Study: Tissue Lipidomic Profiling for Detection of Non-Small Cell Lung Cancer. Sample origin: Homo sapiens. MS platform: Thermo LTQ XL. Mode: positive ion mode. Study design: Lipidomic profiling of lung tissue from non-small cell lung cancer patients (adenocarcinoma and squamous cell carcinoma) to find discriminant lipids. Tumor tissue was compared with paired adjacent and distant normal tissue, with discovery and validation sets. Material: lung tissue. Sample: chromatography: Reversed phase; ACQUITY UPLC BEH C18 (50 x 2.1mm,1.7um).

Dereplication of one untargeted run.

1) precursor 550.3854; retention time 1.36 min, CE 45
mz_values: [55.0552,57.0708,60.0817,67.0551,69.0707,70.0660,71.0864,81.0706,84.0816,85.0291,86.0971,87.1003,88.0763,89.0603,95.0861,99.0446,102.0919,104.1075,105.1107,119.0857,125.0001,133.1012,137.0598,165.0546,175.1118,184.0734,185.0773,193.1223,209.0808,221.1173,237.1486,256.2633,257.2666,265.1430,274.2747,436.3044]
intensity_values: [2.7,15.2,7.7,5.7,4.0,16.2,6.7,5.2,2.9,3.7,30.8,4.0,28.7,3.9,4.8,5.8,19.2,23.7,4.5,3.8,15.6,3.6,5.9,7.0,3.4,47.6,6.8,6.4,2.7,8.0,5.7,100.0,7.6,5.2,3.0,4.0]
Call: lysophosphatidylcholine; LPC 20:1; C28H56NO7P; [M+H]+. The chain is known only by its carbons and double bonds.
Annotated peaks: m/z 67.0551 C5H7+ | m/z 69.0707 C5H9+ | m/z 70.0660 C4H8N+ | m/z 71.0864 C5H11+ | m/z 81.0706 C6H9+ | m/z 86.0971 C5H12N+ | m/z 88.0763 C4H10NO+ | m/z 95.0861 C7H11+ | m/z 99.0446 C5H7O2+ | m/z 102.0919 C5H12NO+ | m/z 104.1075 C5H14NO+ | m/z 125.0001 C2H6O4P+ | m/z 137.0598 C8H9O2+ | m/z 165.0546 C9H9O3+ | m/z 184.0734 C5H15NO4P+ | m/z 193.1223 C12H17O2+ | m/z 221.1173 C13H17O3+ | m/z 237.1486 C14H21O3+ | m/z 256.2633 C16H34NO+ | m/z 265.1430 C15H21O4+

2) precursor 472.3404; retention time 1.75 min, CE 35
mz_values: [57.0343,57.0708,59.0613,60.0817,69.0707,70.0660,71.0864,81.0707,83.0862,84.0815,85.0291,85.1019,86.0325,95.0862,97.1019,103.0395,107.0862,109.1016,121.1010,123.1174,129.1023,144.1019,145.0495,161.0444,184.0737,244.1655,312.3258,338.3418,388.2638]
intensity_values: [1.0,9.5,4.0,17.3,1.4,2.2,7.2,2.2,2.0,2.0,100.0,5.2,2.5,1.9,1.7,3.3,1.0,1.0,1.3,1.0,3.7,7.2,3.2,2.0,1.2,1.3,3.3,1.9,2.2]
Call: No confident match or formula.

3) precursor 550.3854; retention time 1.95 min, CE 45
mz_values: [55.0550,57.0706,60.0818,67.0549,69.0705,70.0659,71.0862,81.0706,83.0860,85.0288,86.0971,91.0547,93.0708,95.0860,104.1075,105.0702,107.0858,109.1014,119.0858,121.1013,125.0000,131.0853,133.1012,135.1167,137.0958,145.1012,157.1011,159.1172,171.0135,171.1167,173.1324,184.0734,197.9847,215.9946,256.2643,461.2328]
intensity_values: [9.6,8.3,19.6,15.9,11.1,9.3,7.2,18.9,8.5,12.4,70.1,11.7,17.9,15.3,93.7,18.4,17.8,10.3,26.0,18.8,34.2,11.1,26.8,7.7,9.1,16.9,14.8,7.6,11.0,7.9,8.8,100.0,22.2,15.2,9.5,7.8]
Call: Ion C28H57NO7P+, likely [M+H]+ of C28H56NO7P; structure open. (p = 0.91).
Annotated peaks: m/z 55.0550 C4H7+ | m/z 57.0706 C4H9+ | m/z 67.0549 C5H7+ | m/z 69.0705 C5H9+ | m/z 70.0659 C4H8N+ | m/z 71.0862 C5H11+ | m/z 81.0706 C6H9+ | m/z 83.0860 C6H11+ | m/z 85.0288 C4H5O2+ | m/z 86.0971 C5H12N+ | m/z 91.0547 C7H7+ | m/z 95.0860 C7H11+ | m/z 104.1075 C5H14NO+ | m/z 105.0702 C8H9+ | m/z 107.0858 C8H11+ | m/z 109.1014 C8H13+ | m/z 119.0858 C9H11+ | m/z 121.1013 C9H13+ | m/z 125.0000 C2H6O4P+ | m/z 131.0853 C10H11+ | m/z 133.1012 C10H13+ | m/z 135.1167 C10H15+ | m/z 137.0958 C9H13O+ | m/z 145.1012 C11H13+ | m/z 157.1011 C12H13+ | m/z 159.1172 C12H15+ | m/z 171.1167 C13H15+ | m/z 173.1324 C13H17+ | m/z 184.0734 C5H15NO4P+ | m/z 256.2643 C16H34NO+

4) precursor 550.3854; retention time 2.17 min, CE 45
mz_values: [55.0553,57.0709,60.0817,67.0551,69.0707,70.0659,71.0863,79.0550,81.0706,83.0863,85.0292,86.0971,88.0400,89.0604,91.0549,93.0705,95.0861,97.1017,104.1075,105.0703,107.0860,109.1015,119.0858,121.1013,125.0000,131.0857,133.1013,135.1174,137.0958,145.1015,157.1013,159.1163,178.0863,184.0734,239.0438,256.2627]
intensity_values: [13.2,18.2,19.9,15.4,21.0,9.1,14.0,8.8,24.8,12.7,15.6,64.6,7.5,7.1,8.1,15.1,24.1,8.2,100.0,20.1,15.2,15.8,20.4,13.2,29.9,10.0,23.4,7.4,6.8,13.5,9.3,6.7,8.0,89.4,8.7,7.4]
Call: Ion formula C28H57NO7P+; adduct and structure open. Class: Glycerophospholipids. (p = 0.97).
Annotated peaks: m/z 67.0551 C5H7+ | m/z 69.0707 C5H9+ | m/z 70.0659 C4H8N+ | m/z 71.0863 C5H11+ | m/z 79.0550 C6H7+ | m/z 81.0706 C6H9+ | m/z 83.0863 C6H11+ | m/z 85.0292 C4H5O2+ | m/z 86.0971 C5H12N+ | m/z 88.0400 C3H6NO2+ | m/z 91.0549 C7H7+ | m/z 93.0705 C7H9+ | m/z 95.0861 C7H11+ | m/z 97.1017 C7H13+ | m/z 104.1075 C5H14NO+ | m/z 105.0703 C8H9+ | m/z 107.0860 C8H11+ | m/z 109.1015 C8H13+ | m/z 119.0858 C9H11+ | m/z 121.1013 C9H13+ | m/z 125.0000 C2H6O4P+ | m/z 131.0857 C10H11+ | m/z 133.1013 C10H13+ | m/z 135.1174 C10H15+ | m/z 137.0958 C9H13O+ | m/z 145.1015 C11H13+ | m/z 157.1013 C12H13+ | m/z 159.1163 C12H15+ | m/z 178.0863 C10H12NO2+ | m/z 184.0734 C5H15NO4P+ | m/z 256.2627 C16H34NO+

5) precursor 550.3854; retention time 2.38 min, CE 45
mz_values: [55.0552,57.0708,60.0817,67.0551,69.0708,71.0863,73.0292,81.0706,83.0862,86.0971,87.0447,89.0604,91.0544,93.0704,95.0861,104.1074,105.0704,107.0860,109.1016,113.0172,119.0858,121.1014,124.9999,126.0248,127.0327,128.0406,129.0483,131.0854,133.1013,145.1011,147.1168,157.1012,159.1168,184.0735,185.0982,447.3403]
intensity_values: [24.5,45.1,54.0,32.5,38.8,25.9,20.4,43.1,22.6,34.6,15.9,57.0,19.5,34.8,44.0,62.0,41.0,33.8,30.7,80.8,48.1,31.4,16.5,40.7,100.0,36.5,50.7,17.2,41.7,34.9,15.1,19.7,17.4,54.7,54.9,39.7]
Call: LPC 20:1, C28H56NO7P, [M+H]+; lysophosphatidylcholine by its class-specific fragments.
Annotated peaks: m/z 60.0817 C3H10N+ | m/z 67.0551 C5H7+ | m/z 69.0708 C5H9+ | m/z 71.0863 C5H11+ | m/z 73.0292 C3H5O2+ | m/z 81.0706 C6H9+ | m/z 83.0862 C6H11+ | m/z 86.0971 C5H12N+ | m/z 87.0447 C4H7O2+ | m/z 91.0544 C7H7+ | m/z 93.0704 C7H9+ | m/z 95.0861 C7H11+ | m/z 104.1074 C5H14NO+ | m/z 105.0704 C8H9+ | m/z 107.0860 C8H11+ | m/z 109.1016 C8H13+ | m/z 119.0858 C9H11+ | m/z 121.1014 C9H13+ | m/z 124.9999 C2H6O4P+ | m/z 131.0854 C10H11+ | m/z 133.1013 C10H13+ | m/z 145.1011 C11H13+ | m/z 147.1168 C11H15+ | m/z 157.1012 C12H13+ | m/z 159.1168 C12H15+ | m/z 184.0735 C5H15NO4P+

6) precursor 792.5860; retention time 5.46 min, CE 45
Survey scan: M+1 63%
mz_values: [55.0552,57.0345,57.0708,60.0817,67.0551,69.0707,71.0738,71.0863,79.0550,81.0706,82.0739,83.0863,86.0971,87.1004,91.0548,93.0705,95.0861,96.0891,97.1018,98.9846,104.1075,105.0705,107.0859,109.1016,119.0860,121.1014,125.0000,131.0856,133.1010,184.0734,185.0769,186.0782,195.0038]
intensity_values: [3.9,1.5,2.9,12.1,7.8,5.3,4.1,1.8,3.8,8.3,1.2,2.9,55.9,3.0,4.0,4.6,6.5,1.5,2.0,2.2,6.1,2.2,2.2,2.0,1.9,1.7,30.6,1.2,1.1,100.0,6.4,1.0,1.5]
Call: Lipid: PC O-38:6 (C46H82NO7P, [M+H]+).
Annotated peaks: m/z 67.0551 C5H7+ | m/z 69.0707 C5H9+ | m/z 81.0706 C6H9+ | m/z 86.0971 C5H12N+ | m/z 91.0548 C7H7+ | m/z 93.0705 C7H9+ | m/z 95.0861 C7H11+ | m/z 104.1075 C5H14NO+ | m/z 125.0000 C2H6O4P+ | m/z 184.0734 C5H15NO4P+

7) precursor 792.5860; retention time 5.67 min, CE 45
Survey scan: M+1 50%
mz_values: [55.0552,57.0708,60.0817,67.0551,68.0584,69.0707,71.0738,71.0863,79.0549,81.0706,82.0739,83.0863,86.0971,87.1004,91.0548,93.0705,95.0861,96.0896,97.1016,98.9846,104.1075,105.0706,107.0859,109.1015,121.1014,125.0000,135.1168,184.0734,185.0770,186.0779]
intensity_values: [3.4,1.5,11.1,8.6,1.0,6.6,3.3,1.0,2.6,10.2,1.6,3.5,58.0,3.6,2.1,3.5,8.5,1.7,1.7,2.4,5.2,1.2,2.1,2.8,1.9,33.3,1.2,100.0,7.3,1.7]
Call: Level 3: PC O-38:6 | C46H82NO7P | [M+H]+.
Annotated peaks: m/z 60.0817 C3H10N+ | m/z 67.0551 C5H7+ | m/z 69.0707 C5H9+ | m/z 81.0706 C6H9+ | m/z 86.0971 C5H12N+ | m/z 95.0861 C7H11+ | m/z 104.1075 C5H14NO+ | m/z 125.0000 C2H6O4P+ | m/z 184.0734 C5H15NO4P+

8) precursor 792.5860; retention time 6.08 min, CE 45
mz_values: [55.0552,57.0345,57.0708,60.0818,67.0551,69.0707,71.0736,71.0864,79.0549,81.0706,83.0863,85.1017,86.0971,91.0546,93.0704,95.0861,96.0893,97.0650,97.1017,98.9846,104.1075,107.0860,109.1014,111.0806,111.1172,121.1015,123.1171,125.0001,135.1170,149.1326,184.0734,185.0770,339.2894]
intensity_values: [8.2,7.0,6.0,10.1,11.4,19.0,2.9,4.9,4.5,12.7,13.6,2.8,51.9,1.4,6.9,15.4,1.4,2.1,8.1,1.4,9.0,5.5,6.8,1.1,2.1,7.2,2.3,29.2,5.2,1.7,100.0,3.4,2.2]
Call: Level 3: PC O-38:6 | C46H82NO7P | [M+H]+. Only the total of carbons and double bonds is known.
Annotated peaks: m/z 67.0551 C5H7+ | m/z 69.0707 C5H9+ | m/z 71.0864 C5H11+ | m/z 79.0549 C6H7+ | m/z 81.0706 C6H9+ | m/z 83.0863 C6H11+ | m/z 86.0971 C5H12N+ | m/z 93.0704 C7H9+ | m/z 95.0861 C7H11+ | m/z 97.1017 C7H13+ | m/z 104.1075 C5H14NO+ | m/z 107.0860 C8H11+ | m/z 109.1014 C8H13+ | m/z 121.1015 C9H13+ | m/z 125.0001 C2H6O4P+ | m/z 135.1170 C10H15+ | m/z 184.0734 C5H15NO4P+

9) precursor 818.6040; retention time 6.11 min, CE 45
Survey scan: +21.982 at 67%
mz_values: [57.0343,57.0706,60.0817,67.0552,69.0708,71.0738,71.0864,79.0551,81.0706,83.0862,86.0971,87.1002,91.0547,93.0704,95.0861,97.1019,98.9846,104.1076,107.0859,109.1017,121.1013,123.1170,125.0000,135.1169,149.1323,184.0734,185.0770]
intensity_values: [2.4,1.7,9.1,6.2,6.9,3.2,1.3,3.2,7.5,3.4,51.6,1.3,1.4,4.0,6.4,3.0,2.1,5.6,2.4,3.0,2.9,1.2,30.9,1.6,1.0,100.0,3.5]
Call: Level 3: PC O-40:7 | C48H84NO7P | [M+H]+.
Annotated peaks: m/z 67.0552 C5H7+ | m/z 69.0708 C5H9+ | m/z 81.0706 C6H9+ | m/z 86.0971 C5H12N+ | m/z 95.0861 C7H11+ | m/z 104.1076 C5H14NO+ | m/z 125.0000 C2H6O4P+ | m/z 184.0734 C5H15NO4P+

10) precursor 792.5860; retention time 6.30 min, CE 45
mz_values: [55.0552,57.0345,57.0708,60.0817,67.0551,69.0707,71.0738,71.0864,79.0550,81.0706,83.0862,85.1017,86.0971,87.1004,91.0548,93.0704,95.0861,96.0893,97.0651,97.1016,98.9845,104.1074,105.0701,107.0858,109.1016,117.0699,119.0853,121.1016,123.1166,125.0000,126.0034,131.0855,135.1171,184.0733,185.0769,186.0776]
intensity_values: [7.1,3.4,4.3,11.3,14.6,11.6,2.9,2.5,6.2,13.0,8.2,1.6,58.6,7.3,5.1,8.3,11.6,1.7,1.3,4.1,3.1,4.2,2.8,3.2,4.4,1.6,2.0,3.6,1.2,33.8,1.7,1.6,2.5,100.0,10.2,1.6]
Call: Level 3: PC O-38:6 | C46H82NO7P | [M+H]+.
Annotated peaks: m/z 57.0708 C4H9+ | m/z 60.0817 C3H10N+ | m/z 67.0551 C5H7+ | m/z 69.0707 C5H9+ | m/z 79.0550 C6H7+ | m/z 81.0706 C6H9+ | m/z 83.0862 C6H11+ | m/z 86.0971 C5H12N+ | m/z 91.0548 C7H7+ | m/z 93.0704 C7H9+ | m/z 95.0861 C7H11+ | m/z 97.1016 C7H13+ | m/z 104.1074 C5H14NO+ | m/z 109.1016 C8H13+ | m/z 125.0000 C2H6O4P+ | m/z 184.0733 C5H15NO4P+

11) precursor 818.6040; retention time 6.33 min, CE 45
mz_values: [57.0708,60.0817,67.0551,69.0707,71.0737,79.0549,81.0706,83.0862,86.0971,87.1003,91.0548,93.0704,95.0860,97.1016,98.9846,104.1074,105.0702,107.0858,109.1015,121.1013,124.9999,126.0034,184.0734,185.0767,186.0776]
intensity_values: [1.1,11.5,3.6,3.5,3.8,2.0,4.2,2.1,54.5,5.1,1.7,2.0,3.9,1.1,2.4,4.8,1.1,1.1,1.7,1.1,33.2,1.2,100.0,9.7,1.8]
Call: Lipid: PC O-40:7 (C48H84NO7P, [M+H]+).
Annotated peaks: m/z 60.0817 C3H10N+ | m/z 81.0706 C6H9+ | m/z 86.0971 C5H12N+ | m/z 104.1074 C5H14NO+ | m/z 124.9999 C2H6O4P+ | m/z 184.0734 C5H15NO4P+

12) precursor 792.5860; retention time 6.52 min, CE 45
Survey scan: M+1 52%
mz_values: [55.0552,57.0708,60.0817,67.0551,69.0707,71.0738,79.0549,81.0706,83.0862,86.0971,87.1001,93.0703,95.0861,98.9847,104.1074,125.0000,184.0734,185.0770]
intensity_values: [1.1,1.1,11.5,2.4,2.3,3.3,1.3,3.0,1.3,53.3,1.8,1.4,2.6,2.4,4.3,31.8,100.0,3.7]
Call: ether phosphatidylcholine; PC O-38:6; C46H82NO7P; [M+H]+.
Annotated peaks: m/z 60.0817 C3H10N+ | m/z 86.0971 C5H12N+ | m/z 104.1074 C5H14NO+ | m/z 125.0000 C2H6O4P+ | m/z 184.0734 C5H15NO4P+

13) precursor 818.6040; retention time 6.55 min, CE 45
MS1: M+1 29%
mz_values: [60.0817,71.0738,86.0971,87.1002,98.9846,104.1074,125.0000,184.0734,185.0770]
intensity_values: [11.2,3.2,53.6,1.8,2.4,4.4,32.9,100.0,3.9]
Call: Level 3: PC O-40:7 | C48H84NO7P | [M+H]+.
Annotated peaks: m/z 60.0817 C3H10N+ | m/z 86.0971 C5H12N+ | m/z 104.1074 C5H14NO+ | m/z 125.0000 C2H6O4P+ | m/z 184.0734 C5H15NO4P+

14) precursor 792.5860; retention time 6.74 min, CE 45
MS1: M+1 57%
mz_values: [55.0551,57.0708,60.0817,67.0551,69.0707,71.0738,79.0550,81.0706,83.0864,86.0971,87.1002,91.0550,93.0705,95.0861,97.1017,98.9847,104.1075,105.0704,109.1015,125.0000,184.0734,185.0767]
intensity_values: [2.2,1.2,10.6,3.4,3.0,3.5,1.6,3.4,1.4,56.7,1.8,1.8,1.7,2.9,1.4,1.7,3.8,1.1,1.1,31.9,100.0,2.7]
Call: [M+H]+ of PC O-38:6, C46H82NO7P (rule-based lipid annotation).
Annotated peaks: m/z 60.0817 C3H10N+ | m/z 86.0971 C5H12N+ | m/z 125.0000 C2H6O4P+ | m/z 184.0734 C5H15NO4P+

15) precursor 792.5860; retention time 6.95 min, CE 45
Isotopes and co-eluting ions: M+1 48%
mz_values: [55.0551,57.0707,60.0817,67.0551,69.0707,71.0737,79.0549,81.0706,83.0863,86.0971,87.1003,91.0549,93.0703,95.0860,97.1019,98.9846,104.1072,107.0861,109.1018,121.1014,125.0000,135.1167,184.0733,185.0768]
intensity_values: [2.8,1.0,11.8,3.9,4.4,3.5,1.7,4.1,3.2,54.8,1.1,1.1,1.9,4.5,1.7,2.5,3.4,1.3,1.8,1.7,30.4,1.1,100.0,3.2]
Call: ether phosphatidylcholine; PC O-38:6; C46H82NO7P; [M+H]+.
Annotated peaks: m/z 60.0817 C3H10N+ | m/z 69.0707 C5H9+ | m/z 81.0706 C6H9+ | m/z 86.0971 C5H12N+ | m/z 95.0860 C7H11+ | m/z 125.0000 C2H6O4P+ | m/z 184.0733 C5H15NO4P+

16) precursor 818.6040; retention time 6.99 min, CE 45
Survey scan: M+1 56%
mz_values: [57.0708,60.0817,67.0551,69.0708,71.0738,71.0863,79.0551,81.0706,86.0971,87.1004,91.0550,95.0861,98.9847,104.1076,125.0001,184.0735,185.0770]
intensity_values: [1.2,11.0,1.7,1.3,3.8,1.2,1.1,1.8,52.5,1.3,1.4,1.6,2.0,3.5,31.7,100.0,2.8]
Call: Level 3: PC O-40:7 | C48H84NO7P | [M+H]+.
Annotated peaks: m/z 60.0817 C3H10N+ | m/z 86.0971 C5H12N+ | m/z 125.0001 C2H6O4P+ | m/z 184.0735 C5H15NO4P+

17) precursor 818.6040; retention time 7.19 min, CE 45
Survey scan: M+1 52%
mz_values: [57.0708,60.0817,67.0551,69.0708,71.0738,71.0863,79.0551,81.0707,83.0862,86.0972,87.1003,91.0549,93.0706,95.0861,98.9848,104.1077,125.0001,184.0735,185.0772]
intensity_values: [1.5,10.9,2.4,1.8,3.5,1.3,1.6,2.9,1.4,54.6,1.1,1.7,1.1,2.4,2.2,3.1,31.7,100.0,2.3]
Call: ether phosphatidylcholine; PC O-40:7; C48H84NO7P; [M+H]+.
Annotated peaks: m/z 86.0972 C5H12N+ | m/z 125.0001 C2H6O4P+ | m/z 184.0735 C5H15NO4P+

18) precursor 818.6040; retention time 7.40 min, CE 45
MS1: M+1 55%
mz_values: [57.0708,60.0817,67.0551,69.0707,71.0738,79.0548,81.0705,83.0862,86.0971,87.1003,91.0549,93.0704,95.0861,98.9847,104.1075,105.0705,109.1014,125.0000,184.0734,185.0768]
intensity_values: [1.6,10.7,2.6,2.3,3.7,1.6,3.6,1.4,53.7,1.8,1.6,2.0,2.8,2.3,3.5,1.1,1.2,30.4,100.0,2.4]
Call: [M+H]+ of PC O-40:7, C48H84NO7P (rule-based lipid annotation).
Annotated peaks: m/z 60.0817 C3H10N+ | m/z 86.0971 C5H12N+ | m/z 125.0000 C2H6O4P+ | m/z 184.0734 C5H15NO4P+
